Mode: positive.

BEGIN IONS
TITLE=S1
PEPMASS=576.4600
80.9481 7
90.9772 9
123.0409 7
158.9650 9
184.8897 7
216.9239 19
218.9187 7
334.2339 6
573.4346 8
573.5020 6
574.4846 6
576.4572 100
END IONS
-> No confident match or formula. Observed at 614 s.

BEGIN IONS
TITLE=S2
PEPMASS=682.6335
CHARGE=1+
245.2285 20 C18H29+
262.2551 81 C18H32N+
280.2621 60
281.2678 15
298.2752 29 C18H36NO2+
384.3860 17 C24H50NO2+
538.5220 59 C34H68NO3+
539.5251 18
646.6114 33
647.6118 17
664.6241 100 C42H82NO4+ loss of H2O
665.6262 55
666.6216 14
682.6329 16 C42H84NO5+ (precursor)
END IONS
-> C42H84NO5+; most likely C42H83NO5 as [M+H]+. No structure assigned. Class: Sphingolipids. Estimated probability 0.95. Observed at 572 s.

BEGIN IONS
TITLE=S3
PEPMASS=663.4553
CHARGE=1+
90.9770 9
158.9651 14
226.9528 22
311.2962 39
383.1401 6 C22H24O4P+
439.2062 29 C26H32O4P+
440.2084 8
495.2665 100 C30H40O4P+
496.2707 33
551.3287 67 C34H48O4P+
552.3309 24
607.3920 45 C38H56O4P+ loss of C4H8
608.3942 19
663.4531 19 C42H64O4P+ (precursor)
END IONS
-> Putatively Tris(2,4-di-tert-butylphenyl)phosphate (C42H63O4P, [M+H]+): CC(C)(C)c1ccc(OP(=O)(Oc2ccc(C(C)(C)C)cc2C(C)(C)C)Oc2ccc(C(C)(C)C)cc2C(C)(C)C)c(C(C)(C)C)c1. Belongs to Organic acids and derivatives > Organic phosphoric acids and derivatives. Observed at 654 s.

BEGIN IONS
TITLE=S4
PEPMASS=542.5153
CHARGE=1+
200.9527 19
240.2690 12 C16H34N+
252.2703 45 C17H34N+
254.2478 16 C16H32NO+
256.2658 13
266.2854 14 C18H36N+
270.2805 83 C17H36NO+
271.2816 12
284.2961 25 C18H38NO+
312.2956 14
506.4948 35 C33H64NO2+ loss of 2 H2O
524.5048 100 C33H66NO3+ loss of H2O
525.5089 36
540.5369 26
END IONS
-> C33H68NO4+; most likely C33H67NO4 as [M+H]+. No structure assigned. Class: Sphingolipids. Estimated probability 0.95. Observed at 591 s.

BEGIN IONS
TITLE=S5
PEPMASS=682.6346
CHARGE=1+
216.9243 7
226.9509 13
262.2533 20 C18H32N+
263.2438 7
280.2640 28 C18H34NO+
298.2748 10 C18H36NO2+
326.3072 20 C20H40NO2+
520.5136 9
538.5191 100 C34H68NO3+
539.5226 50
540.5348 10 C34H70NO3+
646.6155 6 C42H80NO3+ loss of 2 H2O
664.6213 34
665.6284 11
END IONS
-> C42H84NO5+; most likely C42H83NO5 as [M+H]+. No structure assigned. Class: Sphingolipids. Estimated probability 0.98. Observed at 581 s.

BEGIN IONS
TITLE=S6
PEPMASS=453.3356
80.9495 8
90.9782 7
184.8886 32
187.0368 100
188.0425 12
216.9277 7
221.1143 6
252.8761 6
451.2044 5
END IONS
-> No annotation. Observed at 593 s.

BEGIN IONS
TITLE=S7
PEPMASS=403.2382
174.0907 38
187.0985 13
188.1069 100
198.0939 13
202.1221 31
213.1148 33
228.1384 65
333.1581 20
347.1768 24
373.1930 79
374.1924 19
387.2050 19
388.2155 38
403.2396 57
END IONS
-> No annotation. Observed at 446 s.

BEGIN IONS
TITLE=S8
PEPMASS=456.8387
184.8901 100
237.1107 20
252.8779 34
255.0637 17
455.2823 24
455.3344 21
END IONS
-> Unknown. Observed at 616 s.

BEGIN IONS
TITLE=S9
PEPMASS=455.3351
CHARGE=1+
115.0376 23 C3H8NaO3+
175.1483 4 C13H19+
194.9345 5
363.2921 6 C23H39O3+ loss of CH9NaO3
455.3340 100 C24H48NaO6+ (precursor)
END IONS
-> The ion is C24H48NaO6+. Estimated probability 0.93. Observed at 428 s.

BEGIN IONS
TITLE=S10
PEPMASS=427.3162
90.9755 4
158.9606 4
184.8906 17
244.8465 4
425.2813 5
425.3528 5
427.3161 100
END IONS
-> Unknown. Observed at 557 s.

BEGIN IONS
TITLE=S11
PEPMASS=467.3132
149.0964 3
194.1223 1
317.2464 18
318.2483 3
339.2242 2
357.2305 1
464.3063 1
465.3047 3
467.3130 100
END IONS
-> No annotation. Observed at 421 s.

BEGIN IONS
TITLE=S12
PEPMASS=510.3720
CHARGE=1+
109.1012 16 C8H13+
123.1175 15 C9H15+
133.1020 22 C10H13+
135.1179 34 C10H15+
142.0269 100 C2H9NO4P+
147.1172 57 C11H15+
149.1342 21
151.1485 14 C11H19+
161.1334 38 C12H17+
175.1490 23 C13H19+
233.2257 13
243.2185 17
369.3514 72 C27H45+
370.3572 31
END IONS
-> [M+H]+ of C29H52NO4P; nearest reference CC(C)CCCC(C)C1CCC2C3CC=C4CC(OP(=O)(O)OCCN)CCC4(C)C3CCC12C, or a close isomer. Observed at 474 s.

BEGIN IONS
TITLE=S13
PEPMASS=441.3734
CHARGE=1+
95.0861 83 C7H11+
107.0865 61 C8H11+
109.1017 58 C8H13+
121.1021 78 C9H13+
133.1018 73 C10H13+
135.1176 69 C10H15+
147.1173 54 C11H15+
149.1334 65 C11H17+
161.1328 92 C12H17+
163.1488 100 C12H19+
175.1492 68 C13H19+
203.1799 83 C15H23+
215.1799 65 C16H23+
229.1953 70 C17H25+
END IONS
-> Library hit: Soyaspongenol C; C30H48O2; [M+H]+; CC1(C)C=CC2(C)CCC3(C)C(=CCC4C5(C)CCC(O)C(C)(CO)C5CCC43C)C2C1. Belongs to Prenol lipids. Observed at 436 s.

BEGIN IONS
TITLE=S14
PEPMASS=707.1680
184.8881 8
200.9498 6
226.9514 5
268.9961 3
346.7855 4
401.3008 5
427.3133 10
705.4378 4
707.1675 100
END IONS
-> Not annotated. Observed at 557 s.

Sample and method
Sample origin: Mus musculus
MS platform: maXis
Treatment: Salmonella infection
Time: day 10
Health: healthy
Extract: 50% methanol
Method: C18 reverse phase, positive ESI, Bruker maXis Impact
Sex: male
Material: feces
Project: SEED - Mouse Fecal Samples
